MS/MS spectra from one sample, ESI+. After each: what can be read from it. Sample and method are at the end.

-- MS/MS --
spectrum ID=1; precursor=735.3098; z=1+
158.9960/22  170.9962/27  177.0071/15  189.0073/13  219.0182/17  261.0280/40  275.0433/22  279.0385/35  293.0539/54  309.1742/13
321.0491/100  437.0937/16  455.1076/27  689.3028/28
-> No confident match or formula. It comes off at 9.1 min.

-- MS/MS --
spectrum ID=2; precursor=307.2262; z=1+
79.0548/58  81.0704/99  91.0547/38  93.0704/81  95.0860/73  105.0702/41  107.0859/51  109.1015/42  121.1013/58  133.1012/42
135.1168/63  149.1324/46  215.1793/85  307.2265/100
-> Ion formula C19H31O3+; adduct and structure open. It comes off at 9.5 min.
Peaks:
  m/z 307.2265 precursor
  m/z 215.1793 C16H23+ (C3H8O3 lost)
  m/z 149.1324 C11H17+ (C8H14O3 lost)
  m/z 135.1168 C10H15+ (C9H16O3 lost)
  m/z 109.1015 C8H13+ (C11H18O3 lost)
  m/z 107.0859 C8H11+
  m/z 105.0702 C8H9+
  m/z 95.0860 C7H11+
  m/z 93.0704 C7H9+
  m/z 91.0547 C7H7+
  m/z 81.0704 C6H9+
  m/z 79.0548 C6H7+

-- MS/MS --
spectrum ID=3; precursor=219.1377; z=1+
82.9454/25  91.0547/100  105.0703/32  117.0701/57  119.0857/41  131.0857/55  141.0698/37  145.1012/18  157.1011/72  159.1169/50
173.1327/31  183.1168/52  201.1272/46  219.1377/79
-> Ion formula C14H19O2+; adduct and structure open. It comes off at 8.6 min.
Peaks:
  m/z 219.1377 precursor
  m/z 201.1272 C14H17O+ (H2O lost)
  m/z 183.1168 C14H15+ (2 H2O lost)
  m/z 173.1327 C13H17+ (CH2O2 lost)
  m/z 159.1169 C12H15+ (C2H4O2 lost)
  m/z 157.1011 C12H13+ (C2H6O2 lost)
  m/z 145.1012 C11H13+ (C3H6O2 lost)
  m/z 141.0698 C11H9+ (C3H10O2 lost)
  m/z 131.0857 C10H11+ (C4H8O2 lost)
  m/z 119.0857 C9H11+ (C5H8O2 lost)
  m/z 117.0701 C9H9+ (C5H10O2 lost)
  m/z 105.0703 C8H9+ (C6H10O2 lost)
  m/z 91.0547 C7H7+ (C7H12O2 lost)

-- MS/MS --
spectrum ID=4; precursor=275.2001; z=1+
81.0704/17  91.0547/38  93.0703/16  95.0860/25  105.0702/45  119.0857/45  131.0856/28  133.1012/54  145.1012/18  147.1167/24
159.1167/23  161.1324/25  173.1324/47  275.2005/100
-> Ion formula C18H27O2+; adduct and structure open. Likely class: Prenol lipids. It comes off at 9.5 min.
Peaks:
  m/z 275.2005 precursor
  m/z 173.1324 C13H17+ (C5H10O2 lost)
  m/z 161.1324 C12H17+ (C6H10O2 lost)
  m/z 159.1167 C12H15+ (C6H12O2 lost)
  m/z 147.1167 C11H15+ (C7H12O2 lost)
  m/z 145.1012 C11H13+ (C7H14O2 lost)
  m/z 131.0856 C10H11+ (C8H16O2 lost)
  m/z 119.0857 C9H11+ (C9H16O2 lost)
  m/z 105.0702 C8H9+ (C10H18O2 lost)
  m/z 95.0860 C7H11+ (C11H16O2 lost)
  m/z 93.0703 C7H9+ (C11H18O2 lost)
  m/z 91.0547 C7H7+ (C11H20O2 lost)
  m/z 81.0704 C6H9+ (C12H18O2 lost)

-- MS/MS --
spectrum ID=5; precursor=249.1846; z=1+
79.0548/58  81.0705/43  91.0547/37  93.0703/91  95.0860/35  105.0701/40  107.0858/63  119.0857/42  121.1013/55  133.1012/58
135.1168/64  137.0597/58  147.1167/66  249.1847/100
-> Ion formula C16H25O2+; adduct and structure open. It comes off at 8.8 min.
Peaks:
  m/z 249.1847 precursor
  m/z 147.1167 C11H15+ (C5H10O2 lost)
  m/z 137.0597 C8H9O2+ (C8H16 lost)
  m/z 135.1168 C10H15+ (C6H10O2 lost)
  m/z 119.0857 C9H11+ (C7H14O2 lost)
  m/z 107.0858 C8H11+ (C8H14O2 lost)
  m/z 105.0701 C8H9+ (C8H16O2 lost)
  m/z 95.0860 C7H11+ (C9H14O2 lost)
  m/z 93.0703 C7H9+ (C9H16O2 lost)
  m/z 91.0547 C7H7+ (C9H18O2 lost)
  m/z 81.0705 C6H9+ (C10H16O2 lost)
  m/z 79.0548 C6H7+ (C10H18O2 lost)

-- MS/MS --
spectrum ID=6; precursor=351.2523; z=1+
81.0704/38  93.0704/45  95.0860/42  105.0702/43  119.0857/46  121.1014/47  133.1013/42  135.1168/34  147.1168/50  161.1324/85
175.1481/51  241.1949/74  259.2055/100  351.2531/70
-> Ion formula C21H35O4+; adduct and structure open. It comes off at 9.0 min.
Peaks:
  m/z 351.2531 precursor
  m/z 259.2055 C18H27O+ (C3H8O3 lost)
  m/z 241.1949 C18H25+ (C3H10O4 lost)
  m/z 175.1481 C13H19+ (C8H16O4 lost)
  m/z 161.1324 C12H17+ (C9H18O4 lost)
  m/z 147.1168 C11H15+
  m/z 135.1168 C10H15+
  m/z 119.0857 C9H11+
  m/z 105.0702 C8H9+
  m/z 95.0860 C7H11+
  m/z 93.0704 C7H9+
  m/z 81.0704 C6H9+

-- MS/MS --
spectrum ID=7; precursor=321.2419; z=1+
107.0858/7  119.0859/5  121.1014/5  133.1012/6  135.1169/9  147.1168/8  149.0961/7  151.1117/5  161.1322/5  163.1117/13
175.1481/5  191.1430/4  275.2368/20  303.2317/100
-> Likely formula C20H32O3 ([M+H]+, ion C20H33O3+). It comes off at 9.4 min.
Peaks:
  m/z 303.2317 C20H31O2+ (H2O lost)
  m/z 275.2368 C19H31O+ (CH2O2 lost)
  m/z 191.1430 C13H19O+ (C7H14O2 lost)
  m/z 175.1481 C13H19+ (C7H14O3 lost)
  m/z 163.1117 C11H15O+ (C9H18O2 lost)
  m/z 161.1322 C12H17+ (C8H16O3 lost)
  m/z 151.1117 C10H15O+ (C10H18O2 lost)
  m/z 149.0961 C10H13O+ (C10H20O2 lost)
  m/z 147.1168 C11H15+ (C9H18O3 lost)
  m/z 135.1169 C10H15+ (C10H18O3 lost)
  m/z 119.0859 C9H11+
  m/z 107.0858 C8H11+
Chance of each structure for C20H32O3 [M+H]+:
  12,15-Epoxy-13,14-dimethyloctadeca-12,14,16-trienoic acid, CC=Cc1oc(CCCCCCCCCCC(=O)O)c(C)c1C (52%)
  6-Oxocativic acid, CC1=CC(=O)C2C(C)(C)CCCC2(C)C1CCC(C)CC(=O)O (6%)
  other (42%)

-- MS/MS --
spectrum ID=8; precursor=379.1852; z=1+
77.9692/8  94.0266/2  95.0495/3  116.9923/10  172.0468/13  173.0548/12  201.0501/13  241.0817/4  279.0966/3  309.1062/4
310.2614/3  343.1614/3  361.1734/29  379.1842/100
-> No annotation. It comes off at 8.6 min.

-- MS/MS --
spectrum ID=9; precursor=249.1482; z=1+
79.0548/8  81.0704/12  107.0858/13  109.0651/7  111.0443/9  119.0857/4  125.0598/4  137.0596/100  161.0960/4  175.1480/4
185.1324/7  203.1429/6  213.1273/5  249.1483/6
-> Ion formula C15H21O3+; adduct and structure open. It comes off at 8.8 min.
Peaks:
  m/z 249.1483 precursor
  m/z 213.1273 C15H17O+ (2 H2O lost)
  m/z 203.1429 C14H19O+ (CH2O2 lost)
  m/z 185.1324 C14H17+ (CH2O2 + H2O lost)
  m/z 137.0596 C8H9O2+ (C7H12O lost)
  m/z 125.0598 C7H9O2+ (C8H12O lost)
  m/z 111.0443 C6H7O2+ (C9H14O lost)
  m/z 109.0651 C7H9O+ (C8H12O2 lost)
  m/z 107.0858 C8H11+ (C7H10O3 lost)
  m/z 81.0704 C6H9+ (C9H12O3 lost)
  m/z 79.0548 C6H7+ (C9H14O3 lost)

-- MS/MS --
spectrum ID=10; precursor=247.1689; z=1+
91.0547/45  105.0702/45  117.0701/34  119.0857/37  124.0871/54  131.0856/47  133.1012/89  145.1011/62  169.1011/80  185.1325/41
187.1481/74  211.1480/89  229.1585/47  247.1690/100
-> Ion formula C16H23O2+; adduct and structure open. It comes off at 9.1 min.
Peaks:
  m/z 247.1690 precursor
  m/z 229.1585 C16H21O+ (H2O lost)
  m/z 211.1480 C16H19+ (2 H2O lost)
  m/z 187.1481 C14H19+ (C2H4O2 lost)
  m/z 185.1325 C14H17+ (C2H6O2 lost)
  m/z 169.1011 C13H13+ (C3H10O2 lost)
  m/z 145.1011 C11H13+ (C5H10O2 lost)
  m/z 131.0856 C10H11+ (C6H12O2 lost)
  m/z 119.0857 C9H11+ (C7H12O2 lost)
  m/z 117.0701 C9H9+ (C7H14O2 lost)
  m/z 105.0702 C8H9+ (C8H14O2 lost)
  m/z 91.0547 C7H7+ (C9H16O2 lost)

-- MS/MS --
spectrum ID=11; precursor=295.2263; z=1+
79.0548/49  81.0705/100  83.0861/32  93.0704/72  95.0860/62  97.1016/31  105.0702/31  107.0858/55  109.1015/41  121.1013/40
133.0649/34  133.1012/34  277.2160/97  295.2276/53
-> Ion formula C18H31O3+; adduct and structure open. It comes off at 9.6 min.
Peaks:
  m/z 295.2276 precursor
  m/z 277.2160 C18H29O2+ (H2O lost)
  m/z 133.0649 C9H9O+ (C9H22O2 lost)
  m/z 109.1015 C8H13+ (C10H18O3 lost)
  m/z 107.0858 C8H11+ (C10H20O3 lost)
  m/z 105.0702 C8H9+ (C10H22O3 lost)
  m/z 97.1016 C7H13+ (C11H18O3 lost)
  m/z 95.0860 C7H11+
  m/z 93.0704 C7H9+
  m/z 83.0861 C6H11+
  m/z 81.0705 C6H9+
  m/z 79.0548 C6H7+

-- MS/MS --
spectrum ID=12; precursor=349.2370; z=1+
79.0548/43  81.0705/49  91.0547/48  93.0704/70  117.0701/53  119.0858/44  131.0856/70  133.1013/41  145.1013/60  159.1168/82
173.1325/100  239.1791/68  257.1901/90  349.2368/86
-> Ion formula C21H33O4+; adduct and structure open. It comes off at 8.9 min.
Peaks:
  m/z 349.2368 precursor
  m/z 257.1901 C18H25O+ (C3H8O3 lost)
  m/z 239.1791 C18H23+ (C3H10O4 lost)
  m/z 173.1325 C13H17+ (C8H16O4 lost)
  m/z 159.1168 C12H15+ (C9H18O4 lost)
  m/z 145.1013 C11H13+
  m/z 131.0856 C10H11+
  m/z 119.0858 C9H11+
  m/z 117.0701 C9H9+
  m/z 93.0704 C7H9+
  m/z 91.0547 C7H7+
  m/z 81.0705 C6H9+
  m/z 79.0548 C6H7+

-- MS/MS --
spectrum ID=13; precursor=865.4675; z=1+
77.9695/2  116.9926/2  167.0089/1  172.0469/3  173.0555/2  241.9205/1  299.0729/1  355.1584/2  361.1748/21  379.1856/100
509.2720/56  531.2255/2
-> Unknown. It comes off at 9.4 min.

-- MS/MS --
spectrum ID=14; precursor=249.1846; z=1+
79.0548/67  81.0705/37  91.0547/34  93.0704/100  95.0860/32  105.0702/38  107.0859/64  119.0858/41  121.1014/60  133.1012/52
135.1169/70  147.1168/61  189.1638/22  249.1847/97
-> Ion formula C16H25O2+; adduct and structure open. It comes off at 9.3 min.
Peaks:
  m/z 249.1847 precursor
  m/z 189.1638 C14H21+ (C2H4O2 lost)
  m/z 147.1168 C11H15+ (C5H10O2 lost)
  m/z 135.1169 C10H15+ (C6H10O2 lost)
  m/z 119.0858 C9H11+ (C7H14O2 lost)
  m/z 107.0859 C8H11+ (C8H14O2 lost)
  m/z 105.0702 C8H9+ (C8H16O2 lost)
  m/z 95.0860 C7H11+ (C9H14O2 lost)
  m/z 93.0704 C7H9+ (C9H16O2 lost)
  m/z 91.0547 C7H7+ (C9H18O2 lost)
  m/z 81.0705 C6H9+ (C10H16O2 lost)
  m/z 79.0548 C6H7+ (C10H18O2 lost)

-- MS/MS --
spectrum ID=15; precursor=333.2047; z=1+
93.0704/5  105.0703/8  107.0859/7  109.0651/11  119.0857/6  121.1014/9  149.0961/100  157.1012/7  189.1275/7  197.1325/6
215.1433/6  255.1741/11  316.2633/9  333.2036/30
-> Ion formula C20H29O4+; adduct and structure open. It comes off at 9.2 min.
Peaks:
  m/z 333.2036 precursor
  m/z 255.1741 C18H23O+ (C2H6O3 lost)
  m/z 215.1433 C15H19O+ (C5H10O3 lost)
  m/z 197.1325 C15H17+ (C5H12O4 lost)
  m/z 189.1275 C13H17O+ (C7H12O3 lost)
  m/z 157.1012 C12H13+ (C8H16O4 lost)
  m/z 149.0961 C10H13O+ (C10H16O3 lost)
  m/z 119.0857 C9H11+
  m/z 109.0651 C7H9O+
  m/z 107.0859 C8H11+
  m/z 105.0703 C8H9+
  m/z 93.0704 C7H9+

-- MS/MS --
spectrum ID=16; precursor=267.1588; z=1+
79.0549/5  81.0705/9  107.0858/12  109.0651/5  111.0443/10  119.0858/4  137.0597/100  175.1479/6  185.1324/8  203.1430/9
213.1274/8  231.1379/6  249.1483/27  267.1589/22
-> Ion formula C15H23O4+; adduct and structure open. It comes off at 8.7 min.
Peaks:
  m/z 267.1589 precursor
  m/z 249.1483 C15H21O3+ (H2O lost)
  m/z 231.1379 C15H19O2+ (2 H2O lost)
  m/z 213.1274 C15H17O+ (3 H2O lost)
  m/z 203.1430 C14H19O+ (CH2O2 + H2O lost)
  m/z 185.1324 C14H17+ (CH6O4 lost)
  m/z 175.1479 C13H19+ (C2H4O4 lost)
  m/z 137.0597 C8H9O2+ (C7H14O2 lost)
  m/z 119.0858 C9H11+ (C6H12O4 lost)
  m/z 111.0443 C6H7O2+ (C9H16O2 lost)
  m/z 109.0651 C7H9O+ (C8H14O3 lost)
  m/z 107.0858 C8H11+ (C7H12O4 lost)
  m/z 81.0705 C6H9+ (C9H14O4 lost)
  m/z 79.0549 C6H7+ (C9H16O4 lost)

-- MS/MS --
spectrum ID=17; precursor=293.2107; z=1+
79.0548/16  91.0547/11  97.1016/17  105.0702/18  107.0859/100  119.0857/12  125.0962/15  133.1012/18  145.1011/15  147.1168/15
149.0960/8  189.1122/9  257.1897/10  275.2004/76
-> Ion formula C18H29O3+; adduct and structure open. Likely class: Fatty Acyls. It comes off at 8.8 min.
Peaks:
  m/z 275.2004 C18H27O2+ (H2O lost)
  m/z 257.1897 C18H25O+ (2 H2O lost)
  m/z 149.0960 C10H13O+ (C8H16O2 lost)
  m/z 147.1168 C11H15+ (C7H14O3 lost)
  m/z 145.1011 C11H13+ (C7H16O3 lost)
  m/z 125.0962 C8H13O+ (C10H16O2 lost)
  m/z 119.0857 C9H11+ (C9H18O3 lost)
  m/z 107.0859 C8H11+ (C10H18O3 lost)
  m/z 105.0702 C8H9+ (C10H20O3 lost)
  m/z 97.1016 C7H13+ (C11H16O3 lost)
  m/z 91.0547 C7H7+
  m/z 79.0548 C6H7+

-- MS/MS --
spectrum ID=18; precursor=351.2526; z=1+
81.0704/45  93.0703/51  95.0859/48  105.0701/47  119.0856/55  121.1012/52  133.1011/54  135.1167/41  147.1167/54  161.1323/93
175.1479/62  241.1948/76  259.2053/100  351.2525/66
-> Ion formula C21H35O4+; adduct and structure open. It comes off at 9.6 min.
Peaks:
  m/z 351.2525 precursor
  m/z 259.2053 C18H27O+ (C3H8O3 lost)
  m/z 241.1948 C18H25+ (C3H10O4 lost)
  m/z 175.1479 C13H19+ (C8H16O4 lost)
  m/z 161.1323 C12H17+ (C9H18O4 lost)
  m/z 147.1167 C11H15+
  m/z 135.1167 C10H15+
  m/z 119.0856 C9H11+
  m/z 105.0701 C8H9+
  m/z 95.0859 C7H11+
  m/z 93.0703 C7H9+
  m/z 81.0704 C6H9+

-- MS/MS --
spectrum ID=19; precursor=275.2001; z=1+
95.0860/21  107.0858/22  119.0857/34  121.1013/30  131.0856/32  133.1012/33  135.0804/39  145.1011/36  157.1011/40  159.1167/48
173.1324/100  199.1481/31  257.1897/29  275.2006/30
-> Ion formula C18H27O2+; adduct and structure open. Likely class: Prenol lipids. It comes off at 9.1 min.
Peaks:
  m/z 275.2006 precursor
  m/z 257.1897 C18H25O+ (H2O lost)
  m/z 199.1481 C15H19+ (C3H8O2 lost)
  m/z 173.1324 C13H17+ (C5H10O2 lost)
  m/z 159.1167 C12H15+ (C6H12O2 lost)
  m/z 157.1011 C12H13+ (C6H14O2 lost)
  m/z 145.1011 C11H13+ (C7H14O2 lost)
  m/z 135.0804 C9H11O+ (C9H16O lost)
  m/z 131.0856 C10H11+ (C8H16O2 lost)
  m/z 119.0857 C9H11+ (C9H16O2 lost)
  m/z 107.0858 C8H11+ (C10H16O2 lost)
  m/z 95.0860 C7H11+ (C11H16O2 lost)

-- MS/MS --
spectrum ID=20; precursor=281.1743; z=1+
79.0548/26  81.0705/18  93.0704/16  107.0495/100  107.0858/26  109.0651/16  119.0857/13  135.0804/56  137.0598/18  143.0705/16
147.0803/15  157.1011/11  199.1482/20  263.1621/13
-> Likely formula C16H24O4 ([M+H]+, ion C16H25O4+). It comes off at 8.5 min.
Peaks:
  m/z 199.1482 C15H19+ (CH6O4 lost)
  m/z 147.0803 C10H11O+ (C6H14O3 lost)
  m/z 143.0705 C7H11O3+ (C9H14O lost)
  m/z 137.0598 C8H9O2+ (C8H16O2 lost)
  m/z 135.0804 C9H11O+ (C7H14O3 lost)
  m/z 119.0857 C9H11+ (C7H14O4 lost)
  m/z 109.0651 C7H9O+ (C9H16O3 lost)
  m/z 107.0858 C8H11+ (C8H14O4 lost)
  m/z 107.0495 C7H7O+ (C9H18O3 lost)
  m/z 93.0704 C7H9+ (C9H16O4 lost)
  m/z 81.0705 C6H9+
  m/z 79.0548 C6H7+
Chance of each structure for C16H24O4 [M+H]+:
  CC1CCCC=CC2CC(O)CC2C(O)C=CC(=O)O1 (28%)
  other (72%)

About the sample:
Source given for the study: environmental samples
Instrument: Q Exactive
Preparation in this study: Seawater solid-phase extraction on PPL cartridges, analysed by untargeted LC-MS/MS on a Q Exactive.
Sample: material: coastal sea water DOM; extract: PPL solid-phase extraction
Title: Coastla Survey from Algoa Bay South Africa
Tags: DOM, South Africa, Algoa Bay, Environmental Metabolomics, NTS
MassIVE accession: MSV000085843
